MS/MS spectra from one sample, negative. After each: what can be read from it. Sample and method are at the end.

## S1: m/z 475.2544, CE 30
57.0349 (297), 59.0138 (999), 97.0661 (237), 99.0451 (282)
Peaks explained: 99.0451 C5H7O2-, 97.0661 C6H9O-, 59.0138 C2H3O2-, 57.0349 C3H5O-. The ion is C23H39O10-. (p = 0.94). tR 7.5 min.

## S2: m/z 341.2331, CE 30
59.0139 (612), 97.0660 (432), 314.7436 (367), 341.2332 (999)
Fragments: 97.0660 C6H9O-, 59.0139 C2H3O2-. The ion is C19H33O5-. (p = 0.91). tR 7.5 min.

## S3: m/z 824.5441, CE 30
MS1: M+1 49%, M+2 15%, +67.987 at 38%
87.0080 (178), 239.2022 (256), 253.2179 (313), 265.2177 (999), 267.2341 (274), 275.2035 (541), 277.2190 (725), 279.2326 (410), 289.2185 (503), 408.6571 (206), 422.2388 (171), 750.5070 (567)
Main product ions: 750.5070 C42H73NO8P-, 265.2177 C17H29O2-. phosphatidylcholine; PC 16:1_19:4; C43H76NO8P; [M+CH3COO]-. tR 7.6 min.

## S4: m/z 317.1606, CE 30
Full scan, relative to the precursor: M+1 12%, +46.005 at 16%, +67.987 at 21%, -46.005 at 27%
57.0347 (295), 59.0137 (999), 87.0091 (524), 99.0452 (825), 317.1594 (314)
Assigned ions: 99.0452 C5H7O2-, 87.0091 C3H3O3-, 59.0137 C2H3O2-. The ion is C15H25O7-. (p = 0.94). tR 7.6 min.

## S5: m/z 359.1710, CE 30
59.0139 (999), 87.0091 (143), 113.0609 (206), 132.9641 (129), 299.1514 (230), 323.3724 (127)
Peaks explained: 113.0609 C6H9O2-, 59.0139 C2H3O2-. The ion is C17H27O8-. (p = 0.98). tR 7.6 min.

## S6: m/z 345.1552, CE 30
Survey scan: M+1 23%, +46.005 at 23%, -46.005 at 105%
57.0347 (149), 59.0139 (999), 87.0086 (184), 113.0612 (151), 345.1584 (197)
Fragments: 87.0086 C3H3O3-, 59.0139 C2H3O2-. The ion is C16H25O8-. (p = 0.97). tR 7.6 min.

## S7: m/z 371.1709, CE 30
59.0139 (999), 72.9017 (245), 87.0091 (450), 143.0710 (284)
Fragments: 143.0710 C7H11O3-, 87.0091 C3H3O3-, 59.0139 C2H3O2-. The ion is C18H27O8-. (p = 0.91). tR 7.6 min.

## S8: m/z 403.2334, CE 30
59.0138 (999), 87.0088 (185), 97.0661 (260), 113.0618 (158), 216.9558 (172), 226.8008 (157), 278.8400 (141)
Fragments: 97.0661 C6H9O-, 87.0088 C3H3O3-, 59.0138 C2H3O2-. The ion is C20H35O8-. (p = 0.98). tR 7.6 min.

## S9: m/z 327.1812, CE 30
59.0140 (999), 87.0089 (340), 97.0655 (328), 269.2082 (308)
The ion is C17H27O6-. (p = 0.90). tR 7.6 min.

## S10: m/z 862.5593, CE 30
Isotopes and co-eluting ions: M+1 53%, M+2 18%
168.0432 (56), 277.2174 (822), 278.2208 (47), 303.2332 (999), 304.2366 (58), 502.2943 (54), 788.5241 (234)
Fragments: 788.5241 C45H75NO8P-, 303.2332 C20H31O2-, 277.2174 C18H29O2-, 168.0432 C4H11NO4P-. Lipid: PC 18:3_20:4 (C46H78NO8P, [M+CH3COO]-). Chain lengths come from the fragments; sn-positions and double-bond positions are open. tR 7.6 min.

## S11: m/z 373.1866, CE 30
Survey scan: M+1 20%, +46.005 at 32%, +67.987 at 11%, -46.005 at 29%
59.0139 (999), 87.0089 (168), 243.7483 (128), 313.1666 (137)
Fragments: 313.1666 C16H25O6-, 87.0089 C3H3O3-, 59.0139 C2H3O2-. The ion is C18H29O8-. (p = 0.99). tR 7.6 min.

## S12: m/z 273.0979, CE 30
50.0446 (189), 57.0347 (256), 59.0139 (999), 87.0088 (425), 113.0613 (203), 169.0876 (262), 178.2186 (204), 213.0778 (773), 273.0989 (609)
Fragments: 213.0778 C10H13O5-, 169.0876 C9H13O3-, 87.0088 C3H3O3-, 59.0139 C2H3O2-. The ion is C12H17O7-. (p = 0.99). tR 7.6 min.

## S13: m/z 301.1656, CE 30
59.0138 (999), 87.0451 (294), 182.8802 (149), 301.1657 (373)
Main product ions: 87.0451 C4H7O2-, 59.0138 C2H3O2-. The ion is C15H25O6-. (p = 0.93). tR 7.6 min.

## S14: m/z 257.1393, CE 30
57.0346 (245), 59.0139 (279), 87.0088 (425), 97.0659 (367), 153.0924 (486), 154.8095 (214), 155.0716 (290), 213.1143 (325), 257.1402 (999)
Peaks explained: 155.0716 C8H11O3-, 153.0924 C9H13O2-, 97.0659 C6H9O-, 87.0088 C3H3O3-, 59.0139 C2H3O2-, 57.0346 C3H5O-. The ion is C13H21O5-. (p = 1.00). tR 7.6 min.

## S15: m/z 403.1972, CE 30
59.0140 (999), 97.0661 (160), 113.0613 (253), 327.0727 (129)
Main product ions: 113.0613 C6H9O2-, 97.0661 C6H9O-, 59.0140 C2H3O2-. The ion is C19H31O9-. (p = 0.99). tR 7.6 min.

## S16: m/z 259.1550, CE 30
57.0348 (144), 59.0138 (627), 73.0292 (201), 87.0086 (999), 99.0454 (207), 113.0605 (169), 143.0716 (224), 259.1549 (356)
Assigned ions: 143.0716 C7H11O3-, 87.0086 C3H3O3-, 59.0138 C2H3O2-. The ion is C13H23O5-. (p = 1.00). tR 7.6 min.

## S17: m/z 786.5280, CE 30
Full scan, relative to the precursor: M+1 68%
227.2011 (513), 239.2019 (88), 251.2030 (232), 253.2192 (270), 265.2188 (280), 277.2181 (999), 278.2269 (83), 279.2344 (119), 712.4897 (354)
Peaks explained: 277.2181 C18H29O2-, 227.2011 C14H27O2-. Level 3: PC 14:0_18:3 | C40H74NO8P | [M+CH3COO]-. tR 7.6 min.

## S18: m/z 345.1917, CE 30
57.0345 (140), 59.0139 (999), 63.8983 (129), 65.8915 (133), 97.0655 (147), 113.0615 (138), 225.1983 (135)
Fragments: 97.0655 C6H9O-, 59.0139 C2H3O2-. The ion is C17H29O7-. (p = 0.96). tR 7.6 min.

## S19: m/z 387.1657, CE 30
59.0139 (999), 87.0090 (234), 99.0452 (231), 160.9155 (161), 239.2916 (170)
Peaks explained: 87.0090 C3H3O3-, 59.0139 C2H3O2-. The ion is C18H27O9-. (p = 0.93). tR 7.6 min.

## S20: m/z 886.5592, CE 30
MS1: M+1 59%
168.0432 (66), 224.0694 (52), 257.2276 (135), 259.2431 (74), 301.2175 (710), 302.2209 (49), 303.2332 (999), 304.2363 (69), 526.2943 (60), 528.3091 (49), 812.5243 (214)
Fragments: 303.2332 C20H31O2-, 301.2175 C20H29O2-. Level 3: PC 20:4_20:5 | C48H78NO8P | [M+CH3COO]-. tR 7.6 min.

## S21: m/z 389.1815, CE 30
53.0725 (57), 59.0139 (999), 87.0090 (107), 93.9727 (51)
Main product ions: 87.0090 C3H3O3-, 59.0139 C2H3O2-. The ion is C18H29O9-. (p = 0.93). tR 7.6 min.

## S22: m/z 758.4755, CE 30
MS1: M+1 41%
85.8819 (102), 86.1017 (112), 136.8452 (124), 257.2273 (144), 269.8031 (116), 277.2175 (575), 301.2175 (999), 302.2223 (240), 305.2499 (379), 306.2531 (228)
Fragment formulas: 301.2175 C20H29O2-, 277.2175 C18H29O2-. Ion C43H69NO8P-, likely [M-H]- of C43H70NO8P; structure open. (p = 0.95). tR 7.6 min.

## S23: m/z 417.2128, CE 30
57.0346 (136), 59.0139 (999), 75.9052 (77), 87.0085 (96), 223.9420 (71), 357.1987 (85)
Fragments: 87.0085 C3H3O3-, 59.0139 C2H3O2-, 57.0346 C3H5O-. The ion is C20H33O9-. (p = 0.98). tR 7.6 min.

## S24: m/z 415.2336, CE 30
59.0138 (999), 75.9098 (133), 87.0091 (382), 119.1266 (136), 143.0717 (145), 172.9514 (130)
Assigned ions: 143.0717 C7H11O3-, 87.0091 C3H3O3-, 59.0138 C2H3O2-. The ion is C21H35O8-. (p = 0.98). tR 7.6 min.

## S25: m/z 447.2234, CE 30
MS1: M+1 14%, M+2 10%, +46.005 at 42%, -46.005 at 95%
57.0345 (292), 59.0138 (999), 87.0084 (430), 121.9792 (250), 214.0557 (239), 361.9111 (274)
Main product ions: 87.0084 C3H3O3-, 59.0138 C2H3O2-, 57.0345 C3H5O-. The ion is C21H35O10-. (p = 0.99). tR 7.6 min.

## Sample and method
Organism: Caenorhabditis elegans
Acquired on: Thermo Orbitrap ID-X Tribrid
Method: negative mode lipidomics, C18
Time: day 1 adult
Material: whole worms (day 1 adults)
Genotype: wild type
Medium: NGM plates with OP50, 51 mM NaCl
Sample: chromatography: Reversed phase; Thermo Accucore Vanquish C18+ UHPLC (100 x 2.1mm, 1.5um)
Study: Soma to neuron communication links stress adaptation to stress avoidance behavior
